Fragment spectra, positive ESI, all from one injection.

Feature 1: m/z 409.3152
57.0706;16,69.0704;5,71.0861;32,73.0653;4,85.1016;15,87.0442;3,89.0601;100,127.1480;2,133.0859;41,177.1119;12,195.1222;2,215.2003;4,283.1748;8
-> Ion C21H45O7+, likely [M+H]+ of C21H44O7; structure open. Likely class: Organooxygen compounds. Retention time: 168 s.
Possible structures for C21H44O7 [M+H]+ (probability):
CCCCCCCCCOCCOCCOCCOCCOCCOCCO: 0.49
other: 0.51

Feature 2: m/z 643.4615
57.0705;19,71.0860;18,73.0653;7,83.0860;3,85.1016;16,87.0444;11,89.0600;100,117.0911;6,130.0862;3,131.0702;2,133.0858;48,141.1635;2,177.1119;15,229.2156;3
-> Composition C32H67O12+; not identified further. Likely class: Organooxygen compounds. Retention time: 170 s.

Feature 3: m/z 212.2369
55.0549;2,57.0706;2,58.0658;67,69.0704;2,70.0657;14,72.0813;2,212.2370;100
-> Composition C14H30N+; not identified further. Retention time: 171 s.

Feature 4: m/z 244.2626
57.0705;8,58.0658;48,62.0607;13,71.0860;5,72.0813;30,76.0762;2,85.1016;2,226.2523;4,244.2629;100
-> Ion C15H34NO+, likely [M+H]+ of C15H33NO; structure open. Retention time: 173 s.

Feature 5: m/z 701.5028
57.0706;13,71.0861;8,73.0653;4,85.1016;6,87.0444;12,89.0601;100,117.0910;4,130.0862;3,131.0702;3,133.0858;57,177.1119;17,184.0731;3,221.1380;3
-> Composition C35H73O13+; not identified further. Likely class: Organooxygen compounds. Retention time: 174 s.

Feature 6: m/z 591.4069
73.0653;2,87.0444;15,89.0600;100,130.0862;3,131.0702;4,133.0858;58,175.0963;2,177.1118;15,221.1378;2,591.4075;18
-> Ion C29H60NaO10+, likely [M+Na]+ of C29H60O10; structure open. Likely class: Organooxygen compounds. Another ion of the same compound would help confirm this. Retention time: 175 s.

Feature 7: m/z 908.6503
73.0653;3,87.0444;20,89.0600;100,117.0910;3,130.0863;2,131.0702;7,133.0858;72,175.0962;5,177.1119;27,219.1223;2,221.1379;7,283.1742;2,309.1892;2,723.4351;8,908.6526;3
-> Ion C44H94NO17+, likely [M+NH4]+ of C44H90O17; structure open. Likely class: Organooxygen compounds. Retention time: 175 s.
Possible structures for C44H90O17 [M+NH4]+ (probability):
CCCCCCCCCCCCOCCOCCOCCOCCOCCOCCOCCOCCOCCOCCOCCOCCOCCOCCOCCOCCO: 0.30
other: 0.70

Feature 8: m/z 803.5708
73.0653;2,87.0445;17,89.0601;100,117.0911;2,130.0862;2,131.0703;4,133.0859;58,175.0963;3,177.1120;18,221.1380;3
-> Composition C40H83O15+; not identified further. Likely class: Organooxygen compounds. Retention time: 176 s.

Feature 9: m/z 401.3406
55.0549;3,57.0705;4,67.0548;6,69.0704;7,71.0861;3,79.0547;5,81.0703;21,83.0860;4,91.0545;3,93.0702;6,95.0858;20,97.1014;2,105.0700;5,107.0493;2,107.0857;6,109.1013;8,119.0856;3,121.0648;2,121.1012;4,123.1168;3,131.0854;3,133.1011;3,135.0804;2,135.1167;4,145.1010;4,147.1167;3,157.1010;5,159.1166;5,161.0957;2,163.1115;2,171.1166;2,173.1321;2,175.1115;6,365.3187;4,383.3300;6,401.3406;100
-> Ion C27H45O2+, likely [M+H]+ of C27H44O2; structure open. Likely class: Steroids and steroid derivatives. Retention time: 198 s.
Possible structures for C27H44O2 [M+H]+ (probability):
7-Oxocholesterol, CC(C)CCCC(C)C1CCC2C3C(=O)C=C4CC(O)CCC4(C)C3CCC12C: 0.30
7-Dehydrocholesterol 5,6-oxide, CC(C)CCCC(C)C1CCC2C3=CC4OC45CC(O)CCC5(C)C3CCC21C: 0.08
C=C1CC(O)C(O)CC1=CC=C1CCCC2(C)C1CCC2C(C)CCCC(C)C: 0.06
alfacalcidol, C=C1C(=CC=C2CCCC3(C)C2CCC3C(C)CCCC(C)C)CC(O)CC1O: 0.06
CC(C)CCCC(C)C1CCC2C3CC(=O)C4C(=O)CCCC4(C)C3CCC12C: 0.04
other: 0.46

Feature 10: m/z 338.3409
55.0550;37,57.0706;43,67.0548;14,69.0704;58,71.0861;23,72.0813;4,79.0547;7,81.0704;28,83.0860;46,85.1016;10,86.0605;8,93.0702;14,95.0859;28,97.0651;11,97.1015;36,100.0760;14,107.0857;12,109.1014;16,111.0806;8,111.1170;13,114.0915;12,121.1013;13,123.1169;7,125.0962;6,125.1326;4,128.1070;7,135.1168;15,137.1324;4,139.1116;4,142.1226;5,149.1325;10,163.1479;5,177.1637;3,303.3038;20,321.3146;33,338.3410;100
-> Ion C22H44NO+, likely [M+H]+ of C22H43NO; structure open. Likely class: Fatty Acyls. Retention time: 216 s.

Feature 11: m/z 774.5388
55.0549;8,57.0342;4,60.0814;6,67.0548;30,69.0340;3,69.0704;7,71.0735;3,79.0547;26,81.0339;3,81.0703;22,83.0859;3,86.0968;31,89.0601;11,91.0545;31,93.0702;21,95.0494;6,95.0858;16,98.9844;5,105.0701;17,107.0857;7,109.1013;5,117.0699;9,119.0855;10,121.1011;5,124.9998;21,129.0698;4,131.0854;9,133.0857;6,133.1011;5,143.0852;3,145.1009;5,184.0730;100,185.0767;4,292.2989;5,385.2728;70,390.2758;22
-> Composition C45H77NO7P+; not identified further. Likely class: Glycerophospholipids. Retention time: 220 s.

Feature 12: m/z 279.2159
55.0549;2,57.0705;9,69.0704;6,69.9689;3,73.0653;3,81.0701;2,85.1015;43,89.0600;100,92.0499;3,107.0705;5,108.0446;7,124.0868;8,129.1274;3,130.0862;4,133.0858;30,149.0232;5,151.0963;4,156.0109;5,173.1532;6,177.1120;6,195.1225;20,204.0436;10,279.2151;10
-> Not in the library, but it fragments like Tetraethyleneglycol monobutyl ether (CCCCOCCOCCOCCOCCO) offset by +28.0313 = +C2H4. That gives C14H30O5 ([M+H]+). The scaffold is a hypothesis. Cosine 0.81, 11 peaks. Retention time: 222 s.

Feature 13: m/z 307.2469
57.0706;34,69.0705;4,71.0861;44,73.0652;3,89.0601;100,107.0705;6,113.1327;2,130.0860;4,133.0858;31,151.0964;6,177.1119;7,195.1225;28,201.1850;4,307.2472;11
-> Composition C16H35O5+; not identified further. Likely class: Organooxygen compounds. Retention time: 233 s.

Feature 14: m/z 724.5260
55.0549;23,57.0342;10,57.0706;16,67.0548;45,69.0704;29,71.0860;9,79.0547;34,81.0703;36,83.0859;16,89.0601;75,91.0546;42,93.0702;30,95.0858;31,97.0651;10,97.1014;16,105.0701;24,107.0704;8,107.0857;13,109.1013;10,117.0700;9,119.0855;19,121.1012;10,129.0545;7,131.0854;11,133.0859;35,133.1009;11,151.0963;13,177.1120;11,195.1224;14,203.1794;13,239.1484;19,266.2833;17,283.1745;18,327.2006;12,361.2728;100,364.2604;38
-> Composition C41H75NO7P+; not identified further. Likely class: Glycerophospholipids. Retention time: 233 s.

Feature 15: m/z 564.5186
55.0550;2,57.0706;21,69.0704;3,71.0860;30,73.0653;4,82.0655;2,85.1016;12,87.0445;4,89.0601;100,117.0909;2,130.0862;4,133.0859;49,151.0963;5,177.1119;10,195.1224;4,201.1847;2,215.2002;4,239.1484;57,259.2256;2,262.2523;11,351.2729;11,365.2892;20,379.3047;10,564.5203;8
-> Ion C32H70NO6+, likely [M+NH4]+ of C32H66O6; structure open. Likely class: Organooxygen compounds. Retention time: 244 s.
Possible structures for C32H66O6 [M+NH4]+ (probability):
2-[2-[2-[2-(2-docosoxyethoxy)ethoxy]ethoxy]ethoxy]ethanol, CCCCCCCCCCCCCCCCCCCCCCOCCOCCOCCOCCOCCO: 0.49
CCCCCCCCCCCCOCCOCCOCCOCCOCCOCCCCCCCCCC: 0.04
other: 0.47

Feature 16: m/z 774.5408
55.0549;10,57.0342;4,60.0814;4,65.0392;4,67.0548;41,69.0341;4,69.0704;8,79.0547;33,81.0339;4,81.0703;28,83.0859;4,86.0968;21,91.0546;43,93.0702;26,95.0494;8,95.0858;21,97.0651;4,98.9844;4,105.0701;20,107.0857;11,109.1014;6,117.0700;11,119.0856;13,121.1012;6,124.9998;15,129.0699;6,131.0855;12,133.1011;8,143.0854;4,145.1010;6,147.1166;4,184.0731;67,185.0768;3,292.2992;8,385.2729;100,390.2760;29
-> Composition C45H77NO7P+; not identified further. Likely class: Glycerophospholipids. Retention time: 266 s.

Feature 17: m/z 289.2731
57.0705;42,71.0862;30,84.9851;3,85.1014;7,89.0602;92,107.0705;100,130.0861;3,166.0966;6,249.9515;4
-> Ion C17H37O3+, likely [M+H]+ of C17H36O3; structure open. Likely class: Organooxygen compounds. Retention time: 318 s.
Possible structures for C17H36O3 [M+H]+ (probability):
2-(2-tridecoxyethoxy)ethanol, CCCCCCCCCCCCCOCCOCCO: 0.27
other: 0.73

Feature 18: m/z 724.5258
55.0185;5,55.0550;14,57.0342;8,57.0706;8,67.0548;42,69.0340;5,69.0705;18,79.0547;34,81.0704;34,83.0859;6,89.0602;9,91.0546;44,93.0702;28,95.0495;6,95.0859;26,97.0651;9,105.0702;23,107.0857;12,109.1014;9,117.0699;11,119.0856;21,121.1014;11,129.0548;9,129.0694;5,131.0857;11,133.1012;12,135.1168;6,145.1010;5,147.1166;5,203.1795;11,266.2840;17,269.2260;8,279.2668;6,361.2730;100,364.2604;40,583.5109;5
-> Lipid PE O-36:5 (C41H74NO7P, [M+H]+); chains and positions are not fixed. Retention time: 327 s.

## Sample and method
MS platform: q-exactive plus
Study design: Left ventricles from mice chronically infected with Trypanosoma cruzi and from uninfected controls were divided into inner and outer wall sections. The study maps metabolite distribution across the ventricular wall in infected versus control hearts.
Run type: pooled QC
Study: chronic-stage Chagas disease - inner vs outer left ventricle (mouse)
